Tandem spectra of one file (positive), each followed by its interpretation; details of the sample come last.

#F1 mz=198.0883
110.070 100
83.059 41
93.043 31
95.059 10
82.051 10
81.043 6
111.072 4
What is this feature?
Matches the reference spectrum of N-Acetylhistidine. Formula C8H11N3O3, ion [M+H]+, structure CC(=O)NC(Cc1cnc[nH]1)C(=O)O. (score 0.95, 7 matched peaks). Elutes at 16 s.
Fragment ions: 110.070 C5H8N3+ histidine immonium; 95.059 C5H7N2+; 93.043 C5H5N2+; 83.059 C4H7N2+; 81.043 C4H5N2+

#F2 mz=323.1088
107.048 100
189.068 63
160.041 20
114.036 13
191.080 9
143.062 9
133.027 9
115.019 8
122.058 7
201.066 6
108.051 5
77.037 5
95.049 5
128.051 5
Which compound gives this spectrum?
Ion C15H19N2O4S+, likely [M+H]+ of C15H18N2O4S; structure open. Confidence 0.96. Elutes at 61 s.
Fragment ions: 201.066 C8H13N2O2S+; 191.080 C10H11N2O2+; 189.068 C7H13N2O2S+; 160.041 C6H10NO2S+; 143.062 C6H11N2S+; 133.027 C8H5O2+; 128.051 C6H10NS+; 122.058 C7H8NO+; 115.019 C5H7OS+; 114.036 C5H8NS+; 107.048 C7H7O+; 95.049 C6H7O+; 77.037 C6H5+

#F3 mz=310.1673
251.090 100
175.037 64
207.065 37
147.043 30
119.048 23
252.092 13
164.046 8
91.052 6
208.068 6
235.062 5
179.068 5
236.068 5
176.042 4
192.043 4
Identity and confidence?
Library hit: Sinapine; C16H24NO5; [M]+; COc1cc(C=CC(=O)OCC[N+](C)(C)C)cc(OC)c1O. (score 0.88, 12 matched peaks). Elutes at 192 s.
Fragment ions: 251.090 C13H15O5+ (C3H9N lost); 207.065 C11H11O4+; 179.068 C10H11O3+; 147.043 C9H7O2+ coumaroyl acylium; 119.048 C8H7O+

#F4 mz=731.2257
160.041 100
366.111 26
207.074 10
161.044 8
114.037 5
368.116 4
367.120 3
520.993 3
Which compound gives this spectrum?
Composition C32H39N6O10S2+; not identified further. Likely class: Peptidomimetics. Confidence 0.99. Elutes at 193 s.
Chance of each structure: 0.30 Amoxicillin, CC1(C)SC2C(NC(=O)C(N)c3ccc(O)cc3)C(=O)N2C1C(=O)O as [2M+H]+; 0.09 amoxicillin diketopiperazine, CC1(C)SC(C2NC(=O)C(c3ccc(O)cc3)NC2=O)NC1C(=O)O as [2M+H]+; 0.04 CC1(C)SC(C(NC(=O)C(N)c2ccc(O)cc2)C(=O)NC(C(=O)NC2C(=O)N3C2SC(C)(C)C3C(=O)O)c2ccc(O)cc2)NC1C(=O)O as [M+H]+; 0.57 other
Fragment ions: 207.074 C10H11N2O3+; 160.041 C6H10NO2S+; 114.037 C5H8NS+

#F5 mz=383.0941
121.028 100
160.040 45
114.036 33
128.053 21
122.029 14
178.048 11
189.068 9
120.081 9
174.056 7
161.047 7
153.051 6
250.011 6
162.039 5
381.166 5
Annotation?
Ion C16H19N2O7S+, likely [M+H]+ of C16H18N2O7S; structure open. Likely class: Carboxylic acids and derivatives. Confidence 0.95. Elutes at 209 s.
Chance of each structure for C16H18N2O7S [M+H]+: 0.22 CC1(C)SC(C(NC(=O)C(=O)c2ccc(O)cc2)C(=O)O)NC1C(=O)O (in silico); 0.78 other
Fragment ions: 178.048 C9H8NO3+; 174.056 C7H12NO2S+; 160.040 C6H10NO2S+; 121.028 C7H5O2+; 114.036 C5H8NS+

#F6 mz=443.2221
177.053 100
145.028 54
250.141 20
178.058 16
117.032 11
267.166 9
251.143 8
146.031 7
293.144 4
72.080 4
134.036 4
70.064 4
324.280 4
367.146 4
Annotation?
Composition C24H31N2O6+; not identified further. Confidence 0.95. Elutes at 252 s.
Fragment ions: 267.166 C14H23N2O3+; 250.141 C14H20NO3+; 177.053 C10H9O3+; 145.028 C9H5O2+; 117.032 C8H5O+; 72.080 C4H10N+; 70.064 C4H8N+

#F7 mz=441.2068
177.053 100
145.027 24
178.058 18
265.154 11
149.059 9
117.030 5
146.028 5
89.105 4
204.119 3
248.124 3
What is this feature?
C24H28N2O6, seen as [M+H]+; assigned to Diferuloyl putrescine, COc1cc(C=CC(=O)NCCCCNC(=O)C=Cc2ccc(O)c(OC)c2)ccc1O. Confidence 0.94. Elutes at 258 s.
Chance of each structure for C24H28N2O6 [M+H]+: 0.94 Diferuloyl putrescine, COc1cc(C=CC(=O)NCCCCNC(=O)C=Cc2ccc(O)c(OC)c2)ccc1O; 0.06 other
Fragment ions: 177.053 C10H9O3+ feruloyl acylium; 149.059 C9H9O2+; 145.027 C9H5O2+

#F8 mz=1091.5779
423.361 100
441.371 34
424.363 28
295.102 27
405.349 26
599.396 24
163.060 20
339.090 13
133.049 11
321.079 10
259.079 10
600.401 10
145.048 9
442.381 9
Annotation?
Ion C53H87O23+, likely [M+H]+ of C53H86O23; structure open. Confidence 0.94. Elutes at 262 s.
Chance of each structure for C53H86O23 [M+H]+: 0.09 CC1(C)CC(OC2OCC(O)C(O)C2O)C2(C)CCC3(C)C(=CCC4C5(C)CCC(OC6OC(C(=O)O)C(O)C(O)C6OC6OC(CO)C(O)C(O)C6OC6OC(CO)C(O)C(O)C6O)C(C)(CO)C5CCC43C)C2C1 (in silico); 0.08 CC1(C)CC2C3=CCC4C5(C)CCC(OC6OC(C(=O)O)C(O)C(O)C6OC6OC(CO)C(O)C(O)C6OC6OC(CO)C(O)C(O)C6O)C(C)(CO)C5CCC4(C)C3(C)CCC2(C)CC1OC1OCC(O)C(O)C1O; 0.83 other
Fragment ions: 441.371 C30H49O2+; 423.361 C30H47O+; 405.349 C30H45+; 339.090 C12H19O11+; 321.079 C12H17O10+; 259.079 C11H15O7+; 163.060 C6H11O5+; 145.048 C6H9O4+; 133.049 C5H9O4+

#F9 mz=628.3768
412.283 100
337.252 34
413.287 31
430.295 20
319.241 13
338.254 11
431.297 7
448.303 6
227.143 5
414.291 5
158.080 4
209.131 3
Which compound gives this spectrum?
Ion C32H54NO11+, likely [M+H]+ of C32H53NO11; structure open. Confidence 0.98. Elutes at 281 s.
Chance of each structure for C32H53NO11 [M+H]+: 0.18 CC(CCC(=O)NCC(=O)O)C1CCC2C3C(O)CC4CC(OC5OC(CO)C(O)C(O)C5O)CCC4(C)C3CC(O)C12C (in silico); 0.82 other
Fragment ions: 448.303 C26H42NO5+; 412.283 C19H42NO8+; 337.252 C17H37O6+; 319.241 C24H31+; 227.143 C16H19O+

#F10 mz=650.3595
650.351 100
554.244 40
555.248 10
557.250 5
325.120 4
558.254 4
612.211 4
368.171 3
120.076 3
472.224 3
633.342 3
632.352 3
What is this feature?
Ion C32H53NNaO11+, likely [M+Na]+ of C32H53NO11; structure open. This ion alone may not settle the call. Confidence 0.90. Elutes at 281 s.
Fragment ions: 650.351 C32H53NNaO11+ (precursor); 472.224 C24H35NNaO7+; 120.076 C6H11NNa+

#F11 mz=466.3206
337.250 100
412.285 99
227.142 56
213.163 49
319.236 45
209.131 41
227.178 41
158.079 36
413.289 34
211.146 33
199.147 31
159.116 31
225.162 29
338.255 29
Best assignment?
C26H43NO6, seen as [M+H]+. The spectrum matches glycocholic acid, CC(CCC(O)=NCC(=O)O)C1CCC2C3C(O)CC4CC(O)CCC4(C)C3CC(O)C12C (MSI level 2). Elutes at 299 s.
Fragment ions: 337.250 C24H33O+; 319.236 C24H31+; 227.178 C17H23+; 227.142 C16H19O+; 225.162 C17H21+; 213.163 C16H21+; 211.146 C16H19+; 209.131 C16H17+; 199.147 C15H19+; 159.116 C12H15+; 158.079 C7H12NO3+

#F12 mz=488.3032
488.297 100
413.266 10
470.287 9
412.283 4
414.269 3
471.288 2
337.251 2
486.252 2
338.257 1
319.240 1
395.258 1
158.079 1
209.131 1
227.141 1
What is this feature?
Composition C26H43NNaO6+; not identified further. Likely class: Steroids and steroid derivatives. Confidence 1.00. Elutes at 300 s.
Fragment ions: 488.297 C26H43NNaO6+ (precursor); 413.266 C26H37O4+ (H6NNaO2 lost); 412.283 C26H38NO3+ (H5NaO3 lost); 337.251 C24H33O+; 319.240 C24H31+; 227.141 C16H19O+; 209.131 C16H17+; 158.079 C7H12NO3+

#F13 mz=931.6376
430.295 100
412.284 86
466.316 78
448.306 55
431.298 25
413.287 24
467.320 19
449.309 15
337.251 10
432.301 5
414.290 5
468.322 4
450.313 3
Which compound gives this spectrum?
Composition C52H87N2O12+; not identified further. Confidence 1.00. Elutes at 300 s.
Chance of each structure for C26H43NO6 [2M+H]+: 0.30 glycocholic acid, CC(CCC(=O)NCC(=O)O)C1CCC2C3C(O)CC4CC(O)CCC4(C)C3CC(O)C12C; 0.70 other
Fragment ions: 412.284 C19H42NO8+; 337.251 C24H33O+

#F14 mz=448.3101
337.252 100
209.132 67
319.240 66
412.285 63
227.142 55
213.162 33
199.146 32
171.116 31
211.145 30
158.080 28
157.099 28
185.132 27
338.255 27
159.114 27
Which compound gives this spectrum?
Composition C26H42NO5+; not identified further. Confidence 1.00. Possibly an in-source product of F13. Elutes at 300 s.
Fragment ions: 337.252 C24H33O+; 319.240 C24H31+; 227.142 C16H19O+; 213.162 C16H21+; 211.145 C16H19+; 209.132 C16H17+; 199.146 C15H19+; 185.132 C14H17+; 171.116 C13H15+; 159.114 C12H15+; 158.080 C7H12NO3+; 157.099 C12H13+

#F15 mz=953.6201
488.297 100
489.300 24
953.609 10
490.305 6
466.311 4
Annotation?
Composition C52H86N2NaO12+; not identified further. Confidence 1.00. Elutes at 302 s.
Chance of each structure for C26H43NO6 [2M+Na]+: 0.30 glycocholic acid, CC(CCC(=O)NCC(=O)O)C1CCC2C3C(O)CC4CC(O)CCC4(C)C3CC(O)C12C; 0.70 other

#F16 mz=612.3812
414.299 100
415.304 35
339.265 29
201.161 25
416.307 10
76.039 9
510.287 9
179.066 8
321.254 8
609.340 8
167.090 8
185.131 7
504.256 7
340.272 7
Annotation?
Ion C32H54NO10+, likely [M+H]+ of C32H53NO10; structure open. Confidence 0.91. Elutes at 302 s.
Chance of each structure for C32H53NO10 [M+H]+: 0.11 CC(CCC(=O)NCC(=O)O)C1CCC2C3C(O)CC4CC(OC5OC(CO)C(O)C(O)C5O)CCC4(C)C3CCC12C (in silico); 0.06 CC(CCC(=O)NCC(=O)O)C1CCC2C3CCC4CC(OC5OC(CO)C(O)C(O)C5O)CCC4(C)C3CC(O)C12C; 0.83 other
Fragment ions: 414.299 C26H40NO3+; 339.265 C24H35O+; 321.254 C24H33+; 201.161 C15H21+; 185.131 C14H17+; 167.090 C6H15O5+; 76.039 C2H6NO2+

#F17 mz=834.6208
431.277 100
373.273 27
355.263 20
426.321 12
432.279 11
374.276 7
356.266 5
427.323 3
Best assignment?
Composition C48H84NO10+; not identified further. Confidence 0.97. Elutes at 327 s.
Fragment ions: 431.277 C26H39O5+

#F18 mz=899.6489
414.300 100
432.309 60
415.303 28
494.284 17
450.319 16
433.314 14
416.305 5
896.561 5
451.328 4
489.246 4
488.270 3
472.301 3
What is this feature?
Composition C52H87N2O10+; not identified further. Confidence 1.00. Elutes at 333 s.
Chance of each structure for C26H43NO5 [2M+H]+: 0.30 Glycoursodeoxycholic acid, CC(CCC(=O)NCC(=O)O)C1CCC2C3C(O)CC4CC(O)CCC4(C)C3CCC12C; 0.06 glycodeoxycholic acid, CC(CCC(=O)NCC(=O)O)C1CCC2C3CCC4CC(O)CCC4(C)C3CC(O)C12C; 0.05 Glycohyodeoxycholic acid, CC(CCC(=O)NCC(=O)O)C1CCC2C3CC(O)C4CC(O)CCC4(C)C3CCC12C; 0.59 other
Fragment ions: 494.284 C30H40NO5+

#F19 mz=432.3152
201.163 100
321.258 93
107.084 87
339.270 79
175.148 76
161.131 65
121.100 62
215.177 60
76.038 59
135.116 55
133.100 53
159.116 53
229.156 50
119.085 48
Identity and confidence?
Composition C26H42NO4+; not identified further. Possibly formed in the source. Confidence 1.00. Elutes at 334 s.
Fragment ions: 229.156 C16H21O+; 215.177 C16H23+; 201.163 C15H21+; 175.148 C13H19+; 161.131 C12H17+; 159.116 C12H15+; 135.116 C10H15+; 133.100 C10H13+; 121.100 C9H13+; 119.085 C9H11+; 107.084 C8H11+; 76.038 C2H6NO2+

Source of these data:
Organism: Homo sapiens
Acquired on: maXis
Sample: clinical group: ulcerative colitis; material: feces
Project: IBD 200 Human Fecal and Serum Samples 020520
